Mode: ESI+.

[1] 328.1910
103.054 235 C8H7+
131.049 999 C9H7O+
132.052 96
135.044 30
152.106 48 C9H14NO+
161.060 247 C10H9O2+
162.066 21
167.131 61
Interpretation: The ion is C20H26NO3+. Likely class: Benzodioxoles. (p = 1.00). Observed at 410 s.

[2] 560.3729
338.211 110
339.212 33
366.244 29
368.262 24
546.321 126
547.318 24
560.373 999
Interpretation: Unassigned. Observed at 414 s.

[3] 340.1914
84.081 59 C5H10N+
95.048 28
103.055 168 C8H7+
112.076 665 C6H10NO+
113.078 44
131.049 999 C9H7O+
132.054 90
135.046 35
136.075 43 C8H10NO+
138.092 203 C8H12NO+
150.092 34
161.060 329 C10H9O2+
164.107 325 C10H14NO+
165.109 37
178.120 76
179.131 452
180.132 30
340.191 188 C21H26NO3+ (precursor)
Interpretation: The ion is C21H26NO3+. Likely class: Benzodioxoles. (p = 0.99). Observed at 423 s.

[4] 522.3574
104.107 296 C5H14NO+
105.111 21
125.000 38
137.061 31
184.074 999
185.073 67
220.136 30
339.287 27
504.347 63 C26H51NO6P+ loss of H2O
522.358 256 C26H53NO7P+ (precursor)
Interpretation: lysophosphatidylcholine; LPC 18:1; C26H52NO7P; [M+H]+. The chain is known only by its carbons and double bonds. Observed at 433 s.

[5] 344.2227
84.082 32 C5H10N+ tetrahydropyridinium (piperidine type)
86.098 33 C5H12N+
98.099 22
112.076 140 C6H10NO+
135.044 999 C8H7O2+
136.048 72
149.061 32
154.122 25 C9H16NO+
222.187 71
344.224 350 C21H30NO3+ (precursor)
Interpretation: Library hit: Piperolein B; C21H29NO3; [M+H]+; O=C(CCCCCCC=Cc1ccc2c(c1)OCO2)N1CCCCC1. Belongs to Organoheterocyclic compounds / Benzodioxoles. Observed at 441 s.

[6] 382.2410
98.059 40 C5H8NO+
131.050 148 C9H7O+
132.050 32
135.045 641 C8H7O2+
136.046 63
137.060 253 C8H9O2+
138.068 38
150.095 30
157.062 49
161.060 52 C10H9O2+
173.059 34 C11H9O2+
175.076 60 C11H11O2+
187.078 52
209.062 52
246.188 47
382.241 999 C24H32NO3+ (precursor)
Interpretation: The ion is C24H32NO3+. (p = 1.00). Observed at 475 s.

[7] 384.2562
86.097 29 C5H12N+
103.055 58 C8H7+
117.072 41
123.045 50 C7H7O2+
131.049 228 C9H7O+
132.053 29
133.066 26 C9H9O+
135.044 999 C8H7O2+
136.048 78
145.065 46 C10H9O+
161.060 116 C10H9O2+
163.079 25
173.058 40 C11H9O2+
175.076 34 C11H11O2+
187.076 50 C12H11O2+
283.170 44 C19H23O2+
311.168 24
384.257 158 C24H34NO3+ (precursor)
Interpretation: [M+H]+, C24H33NO3, CC(C)CNC(=O)C=CC=CCCCCCCC=Cc1ccc2c(c1)OCO2, guineensine [level 2] Branching and double-bond position are not determined by this spectrum. Observed at 482 s.

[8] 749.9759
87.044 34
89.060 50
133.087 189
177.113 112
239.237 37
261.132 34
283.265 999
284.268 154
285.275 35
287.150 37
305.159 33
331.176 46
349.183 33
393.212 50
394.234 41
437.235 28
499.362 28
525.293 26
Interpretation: No annotation. Observed at 483 s.

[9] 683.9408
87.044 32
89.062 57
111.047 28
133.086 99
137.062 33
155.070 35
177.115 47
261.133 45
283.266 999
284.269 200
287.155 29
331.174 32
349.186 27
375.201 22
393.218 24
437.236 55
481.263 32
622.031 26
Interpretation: Unassigned. Observed at 486 s.

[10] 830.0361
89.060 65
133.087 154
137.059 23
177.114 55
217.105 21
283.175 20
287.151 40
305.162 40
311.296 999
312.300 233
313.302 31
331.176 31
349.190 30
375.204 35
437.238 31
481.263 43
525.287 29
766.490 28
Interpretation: Unassigned. Observed at 516 s.

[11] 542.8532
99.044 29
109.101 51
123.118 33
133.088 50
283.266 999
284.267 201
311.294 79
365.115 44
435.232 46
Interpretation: Not annotated. Observed at 516 s.

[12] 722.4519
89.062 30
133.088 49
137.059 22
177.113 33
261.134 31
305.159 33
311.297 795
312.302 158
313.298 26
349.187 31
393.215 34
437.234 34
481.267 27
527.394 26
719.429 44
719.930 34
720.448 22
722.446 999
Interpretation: Not annotated. Observed at 521 s.

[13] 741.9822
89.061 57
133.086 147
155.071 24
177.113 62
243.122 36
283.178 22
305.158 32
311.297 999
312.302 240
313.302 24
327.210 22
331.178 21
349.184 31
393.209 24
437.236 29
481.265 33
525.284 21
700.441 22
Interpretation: Unassigned. Observed at 522 s.

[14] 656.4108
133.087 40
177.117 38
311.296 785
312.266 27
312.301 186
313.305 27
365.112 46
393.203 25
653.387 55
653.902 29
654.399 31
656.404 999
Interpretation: No annotation. Observed at 526 s.

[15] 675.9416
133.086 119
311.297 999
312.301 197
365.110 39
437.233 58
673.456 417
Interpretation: Unknown. Observed at 528 s.

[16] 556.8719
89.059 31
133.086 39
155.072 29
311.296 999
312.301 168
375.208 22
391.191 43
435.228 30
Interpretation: Unknown. Observed at 553 s.

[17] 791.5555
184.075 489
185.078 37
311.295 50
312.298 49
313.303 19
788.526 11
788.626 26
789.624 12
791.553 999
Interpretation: Not annotated. Observed at 564 s.

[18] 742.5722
133.085 99 C6H13O3+
306.280 162 C20H36NO+
311.296 999 C20H39O2+
312.300 230
313.308 62 C20H41O2+
365.113 112
603.540 221
604.530 70
Interpretation: The ion is C38H80NO12+. Likely class: Fatty Acyls. (p = 0.99). Observed at 568 s.

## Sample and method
Source given for the study: food metagenome
Acquired on: maXis
Material: food
Method: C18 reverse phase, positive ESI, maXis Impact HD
Extract: ethanol-water
Study: GFOP - Food - Plate1-26;28
Tags: Food, Global FoodOmics, GFOP, Beverage
